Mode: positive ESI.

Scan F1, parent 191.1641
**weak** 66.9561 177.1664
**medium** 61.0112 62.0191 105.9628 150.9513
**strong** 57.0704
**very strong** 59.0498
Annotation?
C10H23O3+; most likely C10H22O3 as [M+H]+. No structure assigned. tR 154 s.
Annotated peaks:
57.0704: C4H9+
59.0498: C3H7O+
Structure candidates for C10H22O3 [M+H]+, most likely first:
1-(1-butoxypropan-2-yloxy)propan-2-ol, CCCCOCC(C)OCC(C)O (0.10)
3-(3-butoxypropoxy)propan-1-ol, CCCCOCCCOCCCO (in silico) (0.10)
2-(2-butoxypropoxy)propan-1-ol, CCCCOC(C)COC(C)CO (0.03)
other (0.77)

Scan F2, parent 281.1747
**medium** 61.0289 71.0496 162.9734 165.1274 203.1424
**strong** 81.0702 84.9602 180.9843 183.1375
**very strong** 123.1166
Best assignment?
Composition C16H25O4+; not identified further. tR 158 s.
Annotated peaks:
61.0289: C2H5O2+
71.0496: C4H7O+
81.0702: C6H9+
123.1166: C9H15+
165.1274: C11H17O+
183.1375: C11H19O2+
203.1424: C14H19O+

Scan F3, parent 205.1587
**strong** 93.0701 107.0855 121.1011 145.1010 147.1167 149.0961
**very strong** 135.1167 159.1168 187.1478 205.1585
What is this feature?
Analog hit: 2-Methyl-6-methylidene-9-propan-2-yl-11-oxatricyclo[6.2.1.01,5]undecan-8-ol | C=C1CC2(O)OC3(CC2C(C)C)C(C)CCC13 | [M+H-H2O]+ | delta -14.0157 | -CH2. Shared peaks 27, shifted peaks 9. That gives C14H21O+. The link is tentative. tR 191 s.
Annotated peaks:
93.0701: C7H9+
107.0855: C8H11+
121.1011: C9H13+
135.1167: C10H15+
145.1010: C11H13+
147.1167: C11H15+
149.0961: C10H13O+
159.1168: C12H15+
187.1478: C14H19+
205.1585: C14H21O+ precursor

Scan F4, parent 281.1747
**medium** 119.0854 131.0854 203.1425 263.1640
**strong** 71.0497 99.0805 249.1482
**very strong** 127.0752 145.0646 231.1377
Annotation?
Composition C16H25O4+; not identified further. tR 192 s.
Annotated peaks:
71.0497: C4H7O+
99.0805: C6H11O+
119.0854: C9H11+
127.0752: C7H11O2+
131.0854: C10H11+
145.0646: C10H9O+
203.1425: C14H19O+
231.1377: C15H19O2+
249.1482: C15H21O3+
263.1640: C16H23O3+

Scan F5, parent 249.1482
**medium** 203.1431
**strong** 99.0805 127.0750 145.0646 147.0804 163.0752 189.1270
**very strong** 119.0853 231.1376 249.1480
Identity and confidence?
Composition C15H21O3+; not identified further. Co-elutes with F4, which gives this ion as a fragment: possibly formed in the source. tR 192 s.
Annotated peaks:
99.0805: C6H11O+
119.0853: C9H11+
127.0750: C7H11O2+
145.0646: C10H9O+
147.0804: C10H11O+
163.0752: C10H11O2+
189.1270: C13H17O+
203.1431: C14H19O+
231.1376: C15H19O2+
249.1480: C15H21O3+ precursor

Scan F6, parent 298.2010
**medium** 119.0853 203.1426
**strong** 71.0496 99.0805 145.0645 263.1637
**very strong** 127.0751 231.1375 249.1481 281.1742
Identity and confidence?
C16H28NO4+; most likely C16H24O4 as [M+NH4]+. No structure assigned. tR 193 s.
Annotated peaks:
71.0496: C4H7O+
99.0805: C6H11O+
119.0853: C9H11+
127.0751: C7H11O2+
145.0645: C10H9O+
203.1426: C14H19O+
231.1375: C15H19O2+
249.1481: C15H21O3+
263.1637: C16H23O3+
281.1742: C16H25O4+

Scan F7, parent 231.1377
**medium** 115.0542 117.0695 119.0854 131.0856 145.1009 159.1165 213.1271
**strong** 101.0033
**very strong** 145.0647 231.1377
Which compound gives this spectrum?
Composition C15H19O2+; not identified further. tR 193 s.
Annotated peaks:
115.0542: C9H7+
117.0695: C9H9+
119.0854: C9H11+
131.0856: C10H11+
145.0647: C10H9O+
145.1009: C11H13+
159.1165: C12H15+
213.1271: C15H17O+
231.1377: C15H19O2+ precursor

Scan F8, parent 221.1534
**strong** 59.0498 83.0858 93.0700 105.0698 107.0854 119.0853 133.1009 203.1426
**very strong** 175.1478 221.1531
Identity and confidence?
Composition C14H21O2+; not identified further. tR 193 s.
Annotated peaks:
59.0498: C3H7O+
83.0858: C6H11+
93.0700: C7H9+
105.0698: C8H9+
107.0854: C8H11+
119.0853: C9H11+
133.1009: C10H13+
175.1478: C13H19+
203.1426: C14H19O+
221.1531: C14H21O2+ precursor

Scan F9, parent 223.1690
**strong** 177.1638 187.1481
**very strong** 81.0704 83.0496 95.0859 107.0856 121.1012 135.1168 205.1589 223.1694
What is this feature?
Composition C14H23O2+; not identified further. tR 193 s.
Annotated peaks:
81.0704: C6H9+
83.0496: C5H7O+
95.0859: C7H11+
107.0856: C8H11+
121.1012: C9H13+
135.1168: C10H15+
177.1638: C13H21+
187.1481: C14H19+
205.1589: C14H21O+
223.1694: C14H23O2+ precursor

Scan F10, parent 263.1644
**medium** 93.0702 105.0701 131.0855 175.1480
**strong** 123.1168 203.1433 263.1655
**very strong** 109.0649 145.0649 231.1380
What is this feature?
Composition C16H23O3+; not identified further. May be an in-source fragment of F6. tR 193 s.
Annotated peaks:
93.0702: C7H9+
105.0701: C8H9+
109.0649: C7H9O+
123.1168: C9H15+
131.0855: C10H11+
145.0649: C10H9O+
175.1480: C13H19+
203.1433: C14H19O+
231.1380: C15H19O2+
263.1655: C16H23O3+ precursor

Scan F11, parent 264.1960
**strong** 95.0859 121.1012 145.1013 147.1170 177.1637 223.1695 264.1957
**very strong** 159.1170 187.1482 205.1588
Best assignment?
Composition C16H26NO2+; not identified further. tR 194 s.
Annotated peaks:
95.0859: C7H11+
121.1012: C9H13+
145.1013: C11H13+
147.1170: C11H15+
159.1170: C12H15+
177.1637: C13H21+
187.1482: C14H19+
205.1588: C14H21O+
223.1695: C14H23O2+
264.1957: C16H26NO2+ precursor

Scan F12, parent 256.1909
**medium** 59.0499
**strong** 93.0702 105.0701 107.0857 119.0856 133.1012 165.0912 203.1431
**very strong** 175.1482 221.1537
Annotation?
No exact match. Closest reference: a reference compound, CC(=CC1CCC(C)C2CCC3(C)OC123)C(=O)O ([M+NH4]+ 268.1907), shifted by -12.0000 (-C). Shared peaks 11, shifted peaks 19. Formula C14H22O3, [M+NH4]+. Treat the relationship as a lead only. tR 194 s.
Annotated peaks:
93.0702: C7H9+
105.0701: C8H9+
107.0857: C8H11+
119.0856: C9H11+
133.1012: C10H13+
175.1482: C13H19+
203.1431: C14H19O+
221.1537: C14H21O2+

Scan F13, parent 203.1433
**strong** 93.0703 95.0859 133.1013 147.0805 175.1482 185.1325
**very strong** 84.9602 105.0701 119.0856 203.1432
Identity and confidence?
Composition C14H19O+; not identified further. Co-elutes with F8, which gives this ion as a fragment: possibly formed in the source. tR 194 s.
Annotated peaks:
93.0703: C7H9+
95.0859: C7H11+
105.0701: C8H9+
119.0856: C9H11+
133.1013: C10H13+
147.0805: C10H11O+
175.1482: C13H19+
185.1325: C14H17+
203.1432: C14H19O+ precursor

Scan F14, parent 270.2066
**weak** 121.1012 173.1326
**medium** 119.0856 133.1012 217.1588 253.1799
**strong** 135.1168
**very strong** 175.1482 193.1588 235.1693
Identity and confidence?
C15H28NO3+; most likely C15H24O3 as [M+NH4]+. No structure assigned. tR 195 s.
Annotated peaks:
119.0856: C9H11+
133.1012: C10H13+
135.1168: C10H15+
173.1326: C13H17+
175.1482: C13H19+
193.1588: C13H21O+
217.1588: C15H21O+
235.1693: C15H23O2+
253.1799: C15H25O3+

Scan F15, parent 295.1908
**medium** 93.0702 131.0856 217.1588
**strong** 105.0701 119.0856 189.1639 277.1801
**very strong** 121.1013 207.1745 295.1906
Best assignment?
C17H27O4+; most likely C17H26O4 as [M+H]+. No structure assigned. tR 195 s.
Annotated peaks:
93.0702: C7H9+
105.0701: C8H9+
119.0856: C9H11+
121.1013: C9H13+
131.0856: C10H11+
189.1639: C14H21+
207.1745: C14H23O+
217.1588: C15H21O+
277.1801: C17H25O3+
295.1906: C17H27O4+ precursor

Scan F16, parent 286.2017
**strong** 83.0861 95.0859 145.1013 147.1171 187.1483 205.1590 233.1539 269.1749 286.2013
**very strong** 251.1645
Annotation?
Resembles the [M+NH4]+ spectrum of Isolactarorufin (CC1(C)CC2C(C1)C(C)(O)C13CC1(COC3=O)C2O, m/z 284.1856); the precursor differs by +H2. (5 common, 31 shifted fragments) That gives C15H24O4 ([M+NH4]+). Reads as two more hydrogens (a reduced form). The link is tentative. tR 197 s.
Annotated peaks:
83.0861: C6H11+
95.0859: C7H11+
145.1013: C11H13+
147.1171: C11H15+
187.1483: C14H19+
205.1590: C14H21O+
233.1539: C15H21O2+
251.1645: C15H23O3+
269.1749: C15H25O4+
286.2013: C15H28NO4+ precursor

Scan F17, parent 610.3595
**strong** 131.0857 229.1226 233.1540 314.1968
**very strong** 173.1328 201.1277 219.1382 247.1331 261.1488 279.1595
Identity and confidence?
Composition C32H52NO10+; not identified further. tR 199 s.
Annotated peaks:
131.0857: C10H11+
173.1328: C13H17+
201.1277: C14H17O+
219.1382: C14H19O2+
229.1226: C15H17O2+
233.1540: C15H21O2+
247.1331: C15H19O3+
261.1488: C16H21O3+
279.1595: C16H23O4+
314.1968: C16H28NO5+

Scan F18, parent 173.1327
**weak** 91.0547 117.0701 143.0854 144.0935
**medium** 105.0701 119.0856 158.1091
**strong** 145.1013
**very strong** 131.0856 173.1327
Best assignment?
Composition C13H17+; not identified further. tR 199 s.
Annotated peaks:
91.0547: C7H7+
105.0701: C8H9+
117.0701: C9H9+
119.0856: C9H11+
131.0856: C10H11+
143.0854: C11H11+
145.1013: C11H13+
158.1091: C12H14+•
173.1327: C13H17+ precursor

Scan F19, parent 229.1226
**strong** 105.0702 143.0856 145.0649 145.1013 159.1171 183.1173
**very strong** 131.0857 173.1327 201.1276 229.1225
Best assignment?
Composition C15H17O2+; not identified further. May be an in-source fragment of F17. tR 199 s.
Annotated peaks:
105.0702: C8H9+
131.0857: C10H11+
143.0856: C11H11+
145.0649: C10H9O+
145.1013: C11H13+
159.1171: C12H15+
173.1327: C13H17+
183.1173: C14H15+
201.1276: C14H17O+
229.1225: C15H17O2+ precursor

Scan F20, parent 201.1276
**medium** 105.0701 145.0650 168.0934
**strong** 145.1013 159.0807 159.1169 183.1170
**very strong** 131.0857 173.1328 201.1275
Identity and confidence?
Composition C14H17O+; not identified further. May be an in-source fragment of F17. tR 199 s.
Annotated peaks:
105.0701: C8H9+
131.0857: C10H11+
145.0650: C10H9O+
145.1013: C11H13+
159.0807: C11H11O+
159.1169: C12H15+
168.0934: C13H12+•
173.1328: C13H17+
183.1170: C14H15+
201.1275: C14H17O+ precursor

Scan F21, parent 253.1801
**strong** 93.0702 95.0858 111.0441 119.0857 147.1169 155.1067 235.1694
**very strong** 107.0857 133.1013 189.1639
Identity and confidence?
C15H25O3+; most likely C15H24O3 as [M+H]+. No structure assigned. tR 199 s.
Annotated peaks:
93.0702: C7H9+
95.0858: C7H11+
107.0857: C8H11+
111.0441: C6H7O2+
119.0857: C9H11+
133.1013: C10H13+
147.1169: C11H15+
155.1067: C9H15O2+
189.1639: C14H21+
235.1694: C15H23O2+

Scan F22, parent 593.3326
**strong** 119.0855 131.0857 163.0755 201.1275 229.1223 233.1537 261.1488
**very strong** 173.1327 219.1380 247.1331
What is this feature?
Composition C32H49O10+; not identified further. tR 199 s.
Annotated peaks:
119.0855: C9H11+
131.0857: C10H11+
163.0755: C10H11O2+
173.1327: C13H17+
201.1275: C14H17O+
219.1380: C14H19O2+
229.1223: C15H17O2+
233.1537: C15H21O2+
247.1331: C15H19O3+
261.1488: C16H21O3+

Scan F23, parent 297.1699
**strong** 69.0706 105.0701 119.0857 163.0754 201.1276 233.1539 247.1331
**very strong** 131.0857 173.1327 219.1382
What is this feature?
Composition C16H25O5+; not identified further. Class: Furopyrans. tR 200 s.
Annotated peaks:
69.0706: C5H9+
105.0701: C8H9+
119.0857: C9H11+
131.0857: C10H11+
163.0754: C10H11O2+
173.1327: C13H17+
201.1276: C14H17O+
219.1382: C14H19O2+
233.1539: C15H21O2+
247.1331: C15H19O3+

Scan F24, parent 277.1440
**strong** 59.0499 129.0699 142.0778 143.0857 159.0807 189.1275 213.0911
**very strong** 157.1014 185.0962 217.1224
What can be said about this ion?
Composition C16H21O4+; not identified further. tR 200 s.
Annotated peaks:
59.0499: C3H7O+
129.0699: C10H9+
142.0778: C11H10+•
143.0857: C11H11+
157.1014: C12H13+
159.0807: C11H11O+
185.0962: C13H13O+
189.1275: C13H17O+
213.0911: C14H13O2+
217.1224: C14H17O2+

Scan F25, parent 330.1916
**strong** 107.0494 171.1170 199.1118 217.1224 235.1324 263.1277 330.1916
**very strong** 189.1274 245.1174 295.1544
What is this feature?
C16H28NO6+; most likely C16H24O6 as [M+NH4]+. No structure assigned. tR 202 s.
Annotated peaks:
107.0494: C7H7O+
171.1170: C13H15+
189.1274: C13H17O+
199.1118: C14H15O+
217.1224: C14H17O2+
235.1324: C14H19O3+
245.1174: C15H17O3+
263.1277: C15H19O4+
295.1544: C16H23O5+
330.1916: C16H28NO6+ precursor

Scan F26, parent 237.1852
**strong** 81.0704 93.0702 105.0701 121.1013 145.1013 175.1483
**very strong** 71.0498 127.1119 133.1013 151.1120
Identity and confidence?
Composition C15H25O2+; not identified further. tR 204 s.
Annotated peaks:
71.0498: C4H7O+
81.0704: C6H9+
93.0702: C7H9+
105.0701: C8H9+
121.1013: C9H13+
127.1119: C8H15O+
133.1013: C10H13+
151.1120: C10H15O+
175.1483: C13H19+

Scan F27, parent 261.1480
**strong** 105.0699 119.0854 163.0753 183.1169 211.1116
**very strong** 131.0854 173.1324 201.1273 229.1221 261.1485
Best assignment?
Composition C16H21O3+; not identified further. tR 206 s.
Annotated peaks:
105.0699: C8H9+
119.0854: C9H11+
131.0854: C10H11+
163.0753: C10H11O2+
173.1324: C13H17+
183.1169: C14H15+
201.1273: C14H17O+
211.1116: C15H15O+
229.1221: C15H17O2+
261.1485: C16H21O3+ precursor

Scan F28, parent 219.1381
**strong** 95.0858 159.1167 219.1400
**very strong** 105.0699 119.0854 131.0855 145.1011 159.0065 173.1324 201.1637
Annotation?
Composition C14H19O2+; not identified further. tR 206 s.
Annotated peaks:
95.0858: C7H11+
105.0699: C8H9+
119.0854: C9H11+
131.0855: C10H11+
145.1011: C11H13+
159.1167: C12H15+
173.1324: C13H17+
219.1400: C14H19O2+ precursor

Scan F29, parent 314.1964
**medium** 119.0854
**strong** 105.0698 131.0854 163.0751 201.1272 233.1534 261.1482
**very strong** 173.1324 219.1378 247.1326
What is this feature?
C16H28NO5+; most likely C16H24O5 as [M+NH4]+. No structure assigned. tR 207 s.
Annotated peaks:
105.0698: C8H9+
119.0854: C9H11+
131.0854: C10H11+
163.0751: C10H11O2+
173.1324: C13H17+
201.1272: C14H17O+
219.1378: C14H19O2+
233.1534: C15H21O2+
247.1326: C15H19O3+
261.1482: C16H21O3+

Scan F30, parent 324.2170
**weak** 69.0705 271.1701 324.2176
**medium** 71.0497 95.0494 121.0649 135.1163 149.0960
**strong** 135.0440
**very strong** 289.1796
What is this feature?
C18H30NO4+; most likely C18H26O4 as [M+NH4]+. No structure assigned. tR 211 s.
Annotated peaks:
69.0705: C5H9+
71.0497: C4H7O+
95.0494: C6H7O+
121.0649: C8H9O+
135.0440: C8H7O2+
135.1163: C10H15+
149.0960: C10H13O+
271.1701: C18H23O2+
289.1796: C18H25O3+
324.2176: C18H30NO4+ precursor
Structure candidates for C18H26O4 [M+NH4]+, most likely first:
COc1ccc(C(=O)CCCCCCCCCC(=O)O)cc1 (in silico) (0.17)
4-(10-carboxydecyl)benzoic acid, O=C(O)CCCCCCCCCCc1ccc(C(=O)O)cc1 (0.09)
12-(2-hydroxyphenyl)-12-oxododecanoic acid, O=C(O)CCCCCCCCCCC(=O)c1ccccc1O (0.04)
other (0.70)

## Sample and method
Instrument: LTQ Orbitrap
Run details: material: pure plant-isolated natural compound; method: positive mode, LTQ Orbitrap; run type: standard
Project: MSMS-Chooser-[PF017811-01]
Repository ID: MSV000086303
